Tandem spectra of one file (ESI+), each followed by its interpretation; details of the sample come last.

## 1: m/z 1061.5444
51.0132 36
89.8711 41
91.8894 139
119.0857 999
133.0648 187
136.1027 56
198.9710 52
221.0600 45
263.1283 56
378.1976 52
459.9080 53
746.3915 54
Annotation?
No confident match or formula. Elutes at 11.2 min.

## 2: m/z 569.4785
67.0547 550 C5H7+
69.0703 101 C5H9+
81.0701 864 C6H9+
83.0857 112 C6H11+
95.0856 999 C7H11+
97.1013 101 C7H13+
109.1013 874 C8H13+
121.1014 106 C9H13+
123.1170 512 C9H15+
135.1168 93 C10H15+
137.1326 160 C10H17+
147.1171 81 C11H15+
219.2110 113 C16H27+
237.2214 136 C16H29O+
243.2110 87 C18H27+
255.2323 166 C16H31O2+
261.2216 88 C18H29O+
279.2322 795 C18H31O2+
What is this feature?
Best ion formula, uncertain: C34H65O6+. (p = 0.69). Elutes at 11.7 min.

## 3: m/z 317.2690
55.0548 389 C4H7+
57.0704 450 C4H9+
67.0546 259 C5H7+
69.0703 987 C5H9+
81.0702 575 C6H9+
83.0857 882 C6H11+
95.0857 530 C7H11+
97.1013 999 C7H13+
107.0856 234 C8H11+
109.1013 355 C8H13+
111.1170 506 C8H15+
121.1012 245 C9H13+
133.1013 380 C10H13+
147.1168 247 C11H15+
149.1329 301 C11H17+
161.1327 358 C12H17+
245.2270 550 C18H29+ (H8O4 lost)
263.2374 418 C18H31O+ (3 H2O lost)
Annotation?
Level 3: related to the [M+CH3OH+H]+ ion of Nephromopsic acid, CCCCCCCCCCCCCC1OC(=O)C(C)C1C(=O)O, with -C2H2O (-42.0106 Da). Likely C17H32O3, observed as [M+CH3OH+H]+. The formula is firmer than the structure. Elutes at 11.4 min.

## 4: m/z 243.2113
81.0702 49 C6H9+
93.0701 41 C7H9+
95.0856 73 C7H11+
105.0699 50 C8H9+
109.1015 62 C8H13+
119.0858 75 C9H11+
121.1013 84 C9H13+
131.0856 127 C10H11+
133.1013 90 C10H13+
135.1171 88 C10H15+
145.1013 131 C11H13+ (C7H14 lost)
147.1171 119 C11H15+ (C7H12 lost)
159.1172 139 C12H15+ (C6H12 lost)
161.1328 145 C12H17+ (C6H10 lost)
173.1327 168 C13H17+ (C5H10 lost)
187.1483 130 C14H19+ (C4H8 lost)
201.1639 60 C15H21+ (C3H6 lost)
243.2112 999 C18H27+ precursor
Which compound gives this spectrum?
Composition C18H27+; not identified further. (p = 1.00). Elutes at 11.6 min.

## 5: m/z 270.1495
103.0545 75 C8H7+
107.0491 31
121.0887 263 C8H11N+•
122.0965 94 C8H12N+
131.0494 85 C9H7O+
134.0963 40
146.0966 74 C10H12N+
224.1438 999 C16H18N+ (CH2O2 lost)
270.1492 368 C17H20NO2+ precursor
What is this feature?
Likely formula C17H19NO2 ([M+H]+, ion C17H20NO2+). Class: Carboxylic acids and derivatives. (p = 1.00). Elutes at 11.2 min.
Candidates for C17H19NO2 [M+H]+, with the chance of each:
- 0.12 Cc1cc(C)cc(NC(Cc2ccccc2)C(=O)O)c1 (in silico)
- 0.03 2-(3,4-dimethylanilino)-3-phenylpropanoic acid, Cc1ccc(NC(Cc2ccccc2)C(=O)O)cc1C
- 0.03 2-(2,6-dimethylanilino)-3-phenylpropanoic acid, Cc1cccc(C)c1NC(Cc1ccccc1)C(=O)O
- 0.82 other

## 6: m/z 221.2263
57.0704 107 C4H9+
67.0547 373 C5H7+
69.0703 157 C5H9+
81.0702 885 C6H9+
95.0856 999 C7H11+
107.0855 105 C8H11+
109.1013 764 C8H13+
119.0856 138
121.1012 223 C9H13+
123.1169 429 C9H15+ (C7H14 lost)
133.1010 141
137.1327 159 C10H17+ (C6H12 lost)
147.1170 135
151.1483 108 C11H19+ (C5H10 lost)
161.0964 155
161.1330 110
203.1799 537
221.2267 407 C16H29+ precursor
What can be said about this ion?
Composition C16H29+; not identified further. (p = 1.00). Elutes at 11.9 min.

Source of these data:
Source: Bacteroides thetaiotaomicron
Instrument: Q Exactive
Study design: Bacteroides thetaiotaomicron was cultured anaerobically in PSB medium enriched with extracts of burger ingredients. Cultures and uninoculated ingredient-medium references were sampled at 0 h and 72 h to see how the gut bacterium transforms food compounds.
Sample metadata: extract: C18 SPE, methanol-water (1:1); medium: PSB; method: C18 reverse phase, positive mode, Q Exactive; treatment: Lettuce extract; time: 72 h; strain: VPI-5482
Title: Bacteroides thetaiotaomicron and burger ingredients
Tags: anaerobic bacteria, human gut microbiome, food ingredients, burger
